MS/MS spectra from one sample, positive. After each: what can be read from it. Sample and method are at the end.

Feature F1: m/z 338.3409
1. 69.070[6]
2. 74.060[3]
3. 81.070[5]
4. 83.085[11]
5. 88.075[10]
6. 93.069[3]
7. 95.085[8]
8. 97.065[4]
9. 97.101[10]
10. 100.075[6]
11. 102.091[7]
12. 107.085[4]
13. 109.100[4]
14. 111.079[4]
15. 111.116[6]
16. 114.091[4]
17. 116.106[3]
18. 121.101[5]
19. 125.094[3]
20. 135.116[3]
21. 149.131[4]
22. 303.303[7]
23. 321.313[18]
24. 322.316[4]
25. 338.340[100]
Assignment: C22H44NO+; most likely C22H43NO as [M+H]+. No structure assigned. (p = 0.94). tR 17.9 min.
Annotated peaks: 338.340: precursor | 321.313: C22H41O+ (NH3 lost) | 303.303: C22H39+ (H2O + NH3 lost) | 149.131: C11H17+ (C11H27NO lost) | 135.116: C10H15+ | 125.094: C8H13O+ | 121.101: C9H13+ | 116.106: C6H14NO+ | 114.091: C6H12NO+ | 111.116: C8H15+ | 111.079: C7H11O+ | 109.100: C8H13+ | 107.085: C8H11+ | 102.091: C5H12NO+ | 100.075: C5H10NO+ | 97.101: C7H13+ | 97.065: C6H9O+ | 95.085: C7H11+ | 93.069: C7H9+ | 88.075: C4H10NO+ | 83.085: C6H11+ | 81.070: C6H9+ | 74.060: C3H8NO+ | 69.070: C5H9+

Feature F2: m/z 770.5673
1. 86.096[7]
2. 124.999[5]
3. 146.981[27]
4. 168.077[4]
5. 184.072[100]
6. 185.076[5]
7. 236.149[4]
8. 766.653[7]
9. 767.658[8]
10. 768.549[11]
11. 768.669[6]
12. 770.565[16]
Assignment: C43H81NO8P+; most likely C43H80NO8P as [M+H]+. No structure assigned. Class: Glycerophospholipids. (p = 0.93). tR 17.9 min.
Annotated peaks: 770.565: precursor | 236.149: C10H22NO5+ | 184.072: C5H15NO4P+ | 168.077: C5H15NO3P+ | 124.999: C2H6O4P+ | 86.096: C5H12N+

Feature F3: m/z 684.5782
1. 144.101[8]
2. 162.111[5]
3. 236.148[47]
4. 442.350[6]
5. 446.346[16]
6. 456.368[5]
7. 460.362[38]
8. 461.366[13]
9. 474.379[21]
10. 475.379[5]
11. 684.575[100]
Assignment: Level 3: DGTS 30:0 | C40H77NO7 | [M+H]+. Sum composition; the individual chains are not resolved. tR 18.7 min.
Annotated peaks: 684.575: precursor | 474.379: C26H52NO6+ | 460.362: C25H50NO6+ | 456.368: C26H50NO5+ | 446.346: C24H48NO6+ | 442.350: C25H48NO5+ | 236.148: C10H22NO5+ | 162.111: C7H16NO3+ | 144.101: C7H14NO2+

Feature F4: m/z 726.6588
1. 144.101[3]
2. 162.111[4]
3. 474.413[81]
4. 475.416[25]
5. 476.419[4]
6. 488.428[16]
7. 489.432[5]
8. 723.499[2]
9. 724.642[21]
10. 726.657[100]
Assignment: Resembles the [M+H]+ spectrum of DGTS 34:0 (m/z 740.6399); the precursor differs by +H2 -O. So [M+H]+ of C44H87NO6. The formula is firmer than the structure. tR 18.6 min.
Annotated peaks: 726.657: precursor | 488.428: C28H58NO5+ | 474.413: C27H56NO5+ | 162.111: C7H16NO3+ | 144.101: C7H14NO2+

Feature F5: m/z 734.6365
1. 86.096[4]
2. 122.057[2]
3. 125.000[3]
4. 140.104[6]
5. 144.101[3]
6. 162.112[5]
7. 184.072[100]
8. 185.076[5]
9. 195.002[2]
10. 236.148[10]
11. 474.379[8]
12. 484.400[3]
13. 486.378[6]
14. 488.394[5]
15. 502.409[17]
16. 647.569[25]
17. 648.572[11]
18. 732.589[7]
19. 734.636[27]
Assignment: Unassigned. tR 21.6 min.

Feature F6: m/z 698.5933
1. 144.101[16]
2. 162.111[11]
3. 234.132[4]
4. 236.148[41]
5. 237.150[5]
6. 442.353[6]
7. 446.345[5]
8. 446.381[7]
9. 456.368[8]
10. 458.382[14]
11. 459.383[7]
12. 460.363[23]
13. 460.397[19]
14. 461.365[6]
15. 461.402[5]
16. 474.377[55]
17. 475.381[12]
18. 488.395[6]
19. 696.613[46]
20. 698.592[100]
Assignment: DGTS 31:0, C41H79NO7, [M+H]+; DGTS or DGTA betaine lipid by its class-specific fragments. tR 19.8 min.
Annotated peaks: 698.592: precursor | 488.395: C27H54NO6+ | 474.377: C26H52NO6+ | 460.397: C26H54NO5+ | 460.363: C25H50NO6+ | 458.382: C26H52NO5+ | 456.368: C26H50NO5+ | 446.381: C25H52NO5+ | 446.345: C24H48NO6+ | 442.353: C25H48NO5+ | 236.148: C10H22NO5+ | 234.132: C10H20NO5+ | 162.111: C7H16NO3+ | 144.101: C7H14NO2+

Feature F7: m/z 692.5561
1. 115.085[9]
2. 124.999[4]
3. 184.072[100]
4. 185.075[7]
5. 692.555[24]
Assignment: C38H79NO7P+; most likely C38H78NO7P as [M+H]+. No structure assigned. (p = 0.99). tR 17.3 min.
Annotated peaks: 692.555: precursor | 184.072: C5H15NO4P+ | 124.999: C2H6O4P+

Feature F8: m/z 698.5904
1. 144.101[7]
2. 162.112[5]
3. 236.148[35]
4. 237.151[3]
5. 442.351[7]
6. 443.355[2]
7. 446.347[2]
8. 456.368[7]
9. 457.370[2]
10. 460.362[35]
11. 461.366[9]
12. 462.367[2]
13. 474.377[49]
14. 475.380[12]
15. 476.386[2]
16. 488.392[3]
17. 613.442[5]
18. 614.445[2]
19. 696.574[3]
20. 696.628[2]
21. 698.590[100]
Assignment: Lipid: DGTS 31:0 (C41H79NO7, [M+H]+). Sum composition; the individual chains are not resolved. tR 19.1 min.
Annotated peaks: 698.590: precursor | 488.392: C27H54NO6+ | 474.377: C26H52NO6+ | 460.362: C25H50NO6+ | 456.368: C26H50NO5+ | 442.351: C25H48NO5+ | 236.148: C10H22NO5+ | 162.112: C7H16NO3+ | 144.101: C7H14NO2+

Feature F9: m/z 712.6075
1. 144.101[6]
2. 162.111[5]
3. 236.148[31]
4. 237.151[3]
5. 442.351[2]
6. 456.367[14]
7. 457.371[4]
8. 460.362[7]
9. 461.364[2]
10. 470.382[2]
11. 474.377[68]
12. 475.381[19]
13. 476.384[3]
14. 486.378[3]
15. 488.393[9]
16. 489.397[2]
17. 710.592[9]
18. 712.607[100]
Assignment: DGTS 32:0, C42H81NO7, [M+H]+; DGTS or DGTA betaine lipid by its class-specific fragments. tR 19.7 min.
Annotated peaks: 712.607: precursor | 488.393: C27H54NO6+ | 474.377: C26H52NO6+ | 460.362: C25H50NO6+ | 456.367: C26H50NO5+ | 236.148: C10H22NO5+ | 162.111: C7H16NO3+ | 144.101: C7H14NO2+

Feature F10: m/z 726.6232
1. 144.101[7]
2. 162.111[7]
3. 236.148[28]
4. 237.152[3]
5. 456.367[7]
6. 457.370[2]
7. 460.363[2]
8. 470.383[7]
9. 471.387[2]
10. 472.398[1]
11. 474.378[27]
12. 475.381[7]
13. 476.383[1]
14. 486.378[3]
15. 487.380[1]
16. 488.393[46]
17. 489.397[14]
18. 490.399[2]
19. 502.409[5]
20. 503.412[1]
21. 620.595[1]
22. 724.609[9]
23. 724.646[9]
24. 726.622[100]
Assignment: Level 3: DGTS 33:0 | C43H83NO7 | [M+H]+. tR 21.3 min.
Annotated peaks: 726.622: precursor | 502.409: C28H56NO6+ | 488.393: C27H54NO6+ | 486.378: C27H52NO6+ | 474.378: C26H52NO6+ | 470.383: C27H52NO5+ | 460.363: C25H50NO6+ | 456.367: C26H50NO5+ | 236.148: C10H22NO5+ | 162.111: C7H16NO3+ | 144.101: C7H14NO2+

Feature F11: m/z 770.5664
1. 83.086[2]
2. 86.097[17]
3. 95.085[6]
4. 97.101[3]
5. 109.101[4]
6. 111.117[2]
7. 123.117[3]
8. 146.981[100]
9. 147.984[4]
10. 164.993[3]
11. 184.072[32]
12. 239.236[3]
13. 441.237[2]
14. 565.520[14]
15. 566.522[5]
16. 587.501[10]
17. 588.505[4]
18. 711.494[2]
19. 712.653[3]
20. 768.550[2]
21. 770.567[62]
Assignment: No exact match. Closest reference: PC 34:1 ([M+Na]+ 782.5670), shifted by -12.0000 (-C). Likely C41H82NO8P, observed as [M+Na]+. The formula is firmer than the structure. tR 21.7 min.
Annotated peaks: 770.567: precursor | 711.494: C38H73NaO8P+ (C3H9N lost) | 565.520: C36H69O4+ | 441.237: C21H39NaO6P+ | 239.236: C16H31O+ | 146.981: C2H5NaO4P+ | 123.117: C9H15+ | 111.117: C8H15+ | 109.101: C8H13+ | 97.101: C7H13+ | 95.085: C7H11+ | 86.097: C5H12N+ | 83.086: C6H11+

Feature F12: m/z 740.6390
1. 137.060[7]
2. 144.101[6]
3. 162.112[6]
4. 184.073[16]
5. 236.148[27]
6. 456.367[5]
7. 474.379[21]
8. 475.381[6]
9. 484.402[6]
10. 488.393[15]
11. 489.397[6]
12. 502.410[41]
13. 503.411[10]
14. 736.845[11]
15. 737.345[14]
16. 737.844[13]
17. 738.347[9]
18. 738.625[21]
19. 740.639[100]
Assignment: Fragments are those of a DGTS or DGTA betaine lipid. Mass fits DGTS 34:0, C44H85NO7, as [M+H]+. Sum composition; the individual chains are not resolved. tR 22.0 min.
Annotated peaks: 740.639: precursor | 502.410: C28H56NO6+ | 488.393: C27H54NO6+ | 484.402: C28H54NO5+ | 474.379: C26H52NO6+ | 456.367: C26H50NO5+ | 236.148: C10H22NO5+ | 162.112: C7H16NO3+ | 144.101: C7H14NO2+ | 137.060: C8H9O2+

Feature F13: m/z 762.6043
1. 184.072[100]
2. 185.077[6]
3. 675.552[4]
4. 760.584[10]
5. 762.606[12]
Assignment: Lipid PC 34:0 (C42H84NO8P, [M+H]+); chains and positions are not fixed. (p = 0.91). tR 21.5 min.
Annotated peaks: 184.072: C5H15NO4P+

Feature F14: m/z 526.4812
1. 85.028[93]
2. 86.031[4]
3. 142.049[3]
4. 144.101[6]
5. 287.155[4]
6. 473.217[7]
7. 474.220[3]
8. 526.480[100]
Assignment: Ion formula C32H64NO4+; adduct and structure open. (p = 0.97). tR 17.5 min.
Annotated peaks: 526.480: precursor | 144.101: C7H14NO2+ | 85.028: C4H5O2+

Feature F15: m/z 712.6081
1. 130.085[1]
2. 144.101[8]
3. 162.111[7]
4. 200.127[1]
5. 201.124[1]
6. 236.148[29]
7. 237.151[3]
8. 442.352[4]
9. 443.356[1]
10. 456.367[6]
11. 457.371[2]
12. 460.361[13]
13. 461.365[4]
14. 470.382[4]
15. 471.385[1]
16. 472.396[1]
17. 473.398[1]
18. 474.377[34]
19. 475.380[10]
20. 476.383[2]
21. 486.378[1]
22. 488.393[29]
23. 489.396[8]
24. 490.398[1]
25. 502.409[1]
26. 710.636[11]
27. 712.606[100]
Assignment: DGTS or DGTA betaine lipid; DGTS 32:0; C42H81NO7; [M+H]+. Sum composition; the individual chains are not resolved. tR 20.3 min.
Annotated peaks: 712.606: precursor | 488.393: C27H54NO6+ | 474.377: C26H52NO6+ | 470.382: C27H52NO5+ | 460.361: C25H50NO6+ | 456.367: C26H50NO5+ | 442.352: C25H48NO5+ | 236.148: C10H22NO5+ | 162.111: C7H16NO3+ | 144.101: C7H14NO2+

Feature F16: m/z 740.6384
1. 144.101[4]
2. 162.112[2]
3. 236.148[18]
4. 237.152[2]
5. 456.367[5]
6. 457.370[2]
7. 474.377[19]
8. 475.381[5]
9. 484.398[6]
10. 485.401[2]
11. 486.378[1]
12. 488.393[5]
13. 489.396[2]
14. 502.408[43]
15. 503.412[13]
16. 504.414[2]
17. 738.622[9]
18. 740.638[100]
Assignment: DGTS 34:0, C44H85NO7, [M+H]+; DGTS or DGTA betaine lipid by its class-specific fragments. Only the total of carbons and double bonds is known. tR 21.5 min.
Annotated peaks: 740.638: precursor | 502.408: C28H56NO6+ | 488.393: C27H54NO6+ | 484.398: C28H54NO5+ | 474.377: C26H52NO6+ | 456.367: C26H50NO5+ | 236.148: C10H22NO5+ | 162.112: C7H16NO3+ | 144.101: C7H14NO2+

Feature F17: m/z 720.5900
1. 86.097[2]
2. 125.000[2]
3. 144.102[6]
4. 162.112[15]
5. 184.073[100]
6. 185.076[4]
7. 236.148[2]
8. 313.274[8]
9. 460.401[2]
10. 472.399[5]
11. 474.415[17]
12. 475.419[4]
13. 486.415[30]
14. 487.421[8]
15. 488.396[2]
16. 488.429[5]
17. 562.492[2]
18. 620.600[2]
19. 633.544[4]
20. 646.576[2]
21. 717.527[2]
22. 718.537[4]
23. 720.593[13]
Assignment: ether phosphatidylcholine; PC O-32:0; C40H82NO7P; [M+H]+. tR 24.9 min.
Annotated peaks: 720.593: precursor | 313.274: C19H37O3+ | 162.112: C7H16NO3+ | 144.102: C7H14NO2+

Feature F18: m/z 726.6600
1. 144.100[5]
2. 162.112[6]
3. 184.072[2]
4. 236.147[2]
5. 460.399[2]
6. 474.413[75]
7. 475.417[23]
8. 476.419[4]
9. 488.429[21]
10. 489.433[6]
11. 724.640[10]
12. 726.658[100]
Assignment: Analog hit: DGTS 34:0 | [M+H]+ | delta -13.9793 | +H2 -O. Ion C44H88NO6+, neutral C44H87NO6. Treat the relationship as a lead only. tR 19.1 min.
Annotated peaks: 726.658: precursor | 488.429: C28H58NO5+ | 474.413: C27H56NO5+ | 460.399: C26H54NO5+ | 236.147: C10H22NO5+ | 162.112: C7H16NO3+ | 144.100: C7H14NO2+

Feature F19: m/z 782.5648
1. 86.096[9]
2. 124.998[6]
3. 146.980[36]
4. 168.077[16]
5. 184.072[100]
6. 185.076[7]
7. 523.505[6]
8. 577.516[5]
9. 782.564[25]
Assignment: Ion formula C42H82NNaO8P+; adduct and structure open. Class: Glycerophospholipids. (p = 0.95). tR 17.5 min.
Annotated peaks: 782.564: precursor | 523.505: C34H67O3+ | 146.980: C2H5NaO4P+ | 86.096: C5H12N+

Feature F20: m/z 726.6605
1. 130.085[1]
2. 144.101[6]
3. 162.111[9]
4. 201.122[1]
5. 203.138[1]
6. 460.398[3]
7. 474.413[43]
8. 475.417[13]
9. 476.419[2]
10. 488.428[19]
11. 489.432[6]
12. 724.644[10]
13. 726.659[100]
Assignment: Formula C44H87NO6 ([M+H]+), rings plus double bonds: 2. No structure assigned. tR 17.5 min.
Annotated peaks: 726.659: precursor | 488.428: C28H58NO5+ | 474.413: C27H56NO5+ | 460.398: C26H54NO5+ | 162.111: C7H16NO3+ | 144.101: C7H14NO2+

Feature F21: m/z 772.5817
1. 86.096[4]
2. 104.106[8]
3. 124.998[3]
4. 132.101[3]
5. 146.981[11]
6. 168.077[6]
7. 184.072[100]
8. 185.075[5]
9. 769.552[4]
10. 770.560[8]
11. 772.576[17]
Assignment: C43H83NO8P+; most likely C43H82NO8P as [M+H]+. No structure assigned. (p = 0.96). tR 17.5 min.
Annotated peaks: 772.576: precursor | 184.072: C5H15NO4P+ | 168.077: C5H15NO3P+ | 104.106: C5H14NO+ | 86.096: C5H12N+

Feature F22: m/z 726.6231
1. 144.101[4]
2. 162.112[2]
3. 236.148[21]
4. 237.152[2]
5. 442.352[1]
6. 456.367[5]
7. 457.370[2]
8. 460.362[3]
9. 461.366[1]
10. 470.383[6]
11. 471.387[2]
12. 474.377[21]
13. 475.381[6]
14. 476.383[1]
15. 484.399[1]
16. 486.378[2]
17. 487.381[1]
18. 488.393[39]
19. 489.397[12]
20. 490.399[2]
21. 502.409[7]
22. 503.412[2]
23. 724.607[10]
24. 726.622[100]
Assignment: DGTS or DGTA betaine lipid; DGTS 33:0; C43H83NO7; [M+H]+. tR 20.7 min.
Annotated peaks: 726.622: precursor | 502.409: C28H56NO6+ | 488.393: C27H54NO6+ | 486.378: C27H52NO6+ | 474.377: C26H52NO6+ | 470.383: C27H52NO5+ | 460.362: C25H50NO6+ | 456.367: C26H50NO5+ | 236.148: C10H22NO5+ | 162.112: C7H16NO3+ | 144.101: C7H14NO2+

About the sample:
Species: Corallistidae (sponge)
Run details: method: C18 reversed phase, positive ESI, Bruker ImpactII Qq-TOF; setting: Solomon Islands; material: frozen sponge tissue; extract: dichloromethane-methanol (1:1)
Study: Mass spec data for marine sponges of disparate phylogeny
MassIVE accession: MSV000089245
